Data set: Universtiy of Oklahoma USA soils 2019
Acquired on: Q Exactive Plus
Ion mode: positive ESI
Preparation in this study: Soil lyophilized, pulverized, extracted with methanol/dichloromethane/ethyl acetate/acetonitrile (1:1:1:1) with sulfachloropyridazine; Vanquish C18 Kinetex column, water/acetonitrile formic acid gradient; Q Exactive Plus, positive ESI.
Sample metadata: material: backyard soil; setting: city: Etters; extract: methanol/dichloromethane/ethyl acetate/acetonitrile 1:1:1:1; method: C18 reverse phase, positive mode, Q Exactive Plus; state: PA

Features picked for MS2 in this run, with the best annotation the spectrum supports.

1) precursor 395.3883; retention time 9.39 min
> 60 %: [57.0706 [C4H9+],69.0704 [C5H9+],71.0861 [C5H11+],81.0704 [C6H9+],95.0858 [C7H11+]]
25–60 %: [55.0549 [C4H7+],67.0548 [C5H7+],83.0860 [C6H11+],85.1016 [C6H13+],93.0701 [C7H9+],97.1016 [C7H13+],107.0856 [C8H11+],109.1013 [C8H13+],111.1170 [C8H15+],121.1012 [C9H13+],135.1166 [C10H15+]]
5–25 %: [79.0548 [C6H7+],97.0649 [C6H9O+],105.0702 [C8H9+],111.0805 [C7H11O+],123.1169 [C9H15+],125.0958 [C8H13O+],133.1001,149.1324 [C11H17+],159.1162,163.1483 [C12H19+],359.3669 [C26H47+ (loss of 2 H2O)],377.3778 [C26H49O+ (loss of H2O)]]
Best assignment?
Ion formula C26H51O2+; adduct and structure open. Class: Fatty Acyls.

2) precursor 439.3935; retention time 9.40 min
> 60 %: [95.0858 [C7H11+],439.3947 [C31H51O+ precursor]]
25–60 %: [81.0704 [C6H9+],93.0703 [C7H9+],107.0857 [C8H11+],109.1015 [C8H13+],121.1012 [C9H13+]]
5–25 %: [55.0550 [C4H7+],57.0706 [C4H9+],67.0549 [C5H7+],69.0704 [C5H9+],79.0548 [C6H7+],83.0859 [C6H11+],97.1016 [C7H13+],105.0703 [C8H9+],119.0856 [C9H11+],123.1170 [C9H15+],133.1010 [C10H13+],135.1167 [C10H15+],145.1013 [C11H13+],147.1169 [C11H15+],149.1325 [C11H17+],159.1169 [C12H15+],161.1322 [C12H17+],163.1481 [C12H19+],171.1173 [C13H15+],175.1480 [C13H19+],421.3848 [C31H49+ (loss of H2O)]]
What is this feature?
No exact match. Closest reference: Dipterocarpol, CC(C)=CCCC(C)(O)C1CCC2(C)C1CCC1C3(C)CCC(=O)C(C)(C)C3CCC12C ([M+H-H2O]+ 425.3778), shifted by +14.0157 (+CH2). 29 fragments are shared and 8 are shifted. Ion formula C31H51O+. Likely change: one more CH2 (methylated form or homolog). The formula is firmer than the structure.

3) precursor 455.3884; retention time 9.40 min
> 60 %: [95.0858 [C7H11+]]
25–60 %: [81.0705 [C6H9+],93.0702 [C7H9+],107.0858 [C8H11+],109.1014 [C8H13+],121.1014 [C9H13+],133.1009 [C10H13+],149.1324 [C11H17+],437.3795 [C31H49O+ (loss of H2O)]]
5–25 %: [55.0550 [C4H7+],57.0707 [C4H9+],67.0550 [C5H7+],69.0704 [C5H9+],83.0859 [C6H11+],105.0702 [C8H9+],119.0856 [C9H11+],123.1166 [C9H15+],127.1116 [C8H15O+],135.1168 [C10H15+],145.1008 [C11H13+],147.1163 [C11H15+],159.1167 [C12H15+],161.1323 [C12H17+],173.1324 [C13H17+],175.1475 [C13H19+],187.1476 [C14H19+],231.2109 [C17H27+],249.2225 [C17H29O+]]
Annotation?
Ion formula C31H51O2+; adduct and structure open. Class: Prenol lipids.
